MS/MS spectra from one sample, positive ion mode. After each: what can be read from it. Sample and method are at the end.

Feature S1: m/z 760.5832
major: 184.0709 101.0693
minor: 758.5547 757.5927 502.8689 97.0699 639.4868 341.0269 157.1126 758.6125 133.1460 226.9594 100.1096 119.0824 179.0676 520.5181 634.5419 [C39H72NO5+] 694.5298 358.0400 415.3070 442.3246 [C21H49NO6P+] 504.0956 613.4677 621.5196 [C35H74O6P+] 502.3430 407.2041 484.3597 146.9780 189.9184 321.2703 658.6044 185.0760 411.9392 696.9733 700.4676 185.9912
Best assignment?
The ion is C42H83NO8P+. Likely class: Glycerophospholipids. Estimated probability 0.95. tR 773 s.

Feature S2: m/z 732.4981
major: 687.4388 [C40H64O7P+ loss of C2H7N] 184.0741 688.4449 728.4611 667.5201 608.4119 617.5057 [C39H70O3P+] 101.0580 [C5H9O2+]
minor: 730.6177 686.4277 117.0900 [C6H13O2+] 182.8182 215.1316 431.6879 607.3931 689.4444 495.2632 728.7061 508.5075 [C33H66NO2+] 135.1184 611.0097 487.4857 [C34H63O+] 247.1205 658.4550 [C39H65NO5P+ loss of C3H6O2] 663.5403 662.5217 688.5454 203.1220 91.8931 227.1563 253.1095 661.5338 668.5270 593.4965 617.5823 729.5628
What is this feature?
Lipid: PC O-34:8 (C42H70NO7P, [M+H]+). Sum composition; the individual chains are not resolved. tR 783 s.

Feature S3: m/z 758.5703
major: 184.0727 185.0736 758.5693 [C42H81NO8P+ precursor] 756.5558
minor: 146.9822 573.4825 [C37H65O4+] 697.4838 130.0946 695.3686 104.0360 149.0411 716.5748 505.1050 552.5071 301.0711 100.0818 157.1226 [C9H17O2+] 365.3557 66.9108 154.9968 478.3499 [C28H48NO5+] 296.2203 [C17H30NO3+] 151.0769 229.1456 299.0646 [C13H16O6P+] 494.8904 242.8469 734.5932 756.3411 517.5474 202.0622 [C8H13NO3P+] 183.9392 190.0199 551.5123 [C39H67O+] 57.0265 447.3015
What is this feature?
Ion C42H81NO8P+, likely [M+H]+ of C42H80NO8P; structure open. Likely class: Glycerophospholipids. Estimated probability 0.92. tR 733 s.

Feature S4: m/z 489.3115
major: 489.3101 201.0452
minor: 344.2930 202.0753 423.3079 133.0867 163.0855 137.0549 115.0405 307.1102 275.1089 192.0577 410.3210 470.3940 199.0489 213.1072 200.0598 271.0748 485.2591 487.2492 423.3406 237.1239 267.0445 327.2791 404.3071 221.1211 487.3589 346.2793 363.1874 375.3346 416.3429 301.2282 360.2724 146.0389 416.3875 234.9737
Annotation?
Unassigned. tR 535 s.

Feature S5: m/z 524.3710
major: 383.3517 [C24H47O3+]
minor: 133.0883 147.1173 [C11H15+] 243.2812 165.0438 168.0300 [C7H6NO4+] 208.0392 441.1408 322.3105 [C21H40NO+] 384.3520 130.1553 331.2185 245.0784 352.3596 202.1067 [C9H16NO4+] 179.0936 194.9477 166.0644 [C12H8N+] 179.1389 235.2453 255.2526 378.3413 184.0760 242.2856 282.2874 162.1199 310.1784 [C13H29NO5P+] 332.0222 95.0833 305.0393 458.4766 123.1159 [C9H15+] 200.9243 509.3968 265.2644 241.1173 [C9H22O5P+]
Which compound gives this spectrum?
Best ion formula, uncertain: C26H55NO7P+. Likely class: Glycerophospholipids. Estimated probability 0.81. tR 508 s.

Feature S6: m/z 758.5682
major: 184.0718 758.5670 [C42H81NO8P+ precursor]
minor: 83.0822 118.0904 582.3873 360.0161 185.0749 690.6505 146.9806 163.0145 [C5H8O4P+] 573.5840 700.6227 221.0858 497.3811 689.5205 216.9260 479.3788 638.3408 755.5665 715.9705 754.3873 224.0872 483.4045 [C29H55O5+] 595.9991 601.4958 [C35H70O5P+] 158.9663 560.4979 574.4866 632.5179 93.9128 217.9285 605.8085 573.4888 344.9501 619.5216 [C39H72O3P+] 755.6628
Annotation?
Ion C42H81NO8P+, likely [M+H]+ of C42H80NO8P; structure open. Likely class: Glycerophospholipids. Estimated probability 0.98. tR 764 s.

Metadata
Organism listed for the study: Homo sapiens
Acquired on: maXis
Preparation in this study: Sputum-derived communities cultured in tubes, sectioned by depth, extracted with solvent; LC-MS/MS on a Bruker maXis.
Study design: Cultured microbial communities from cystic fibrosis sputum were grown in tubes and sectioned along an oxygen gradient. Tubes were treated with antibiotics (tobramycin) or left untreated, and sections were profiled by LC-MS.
Treatment: tobramycin
Material: sputum culture section
Title: 3D WinCF Tubes
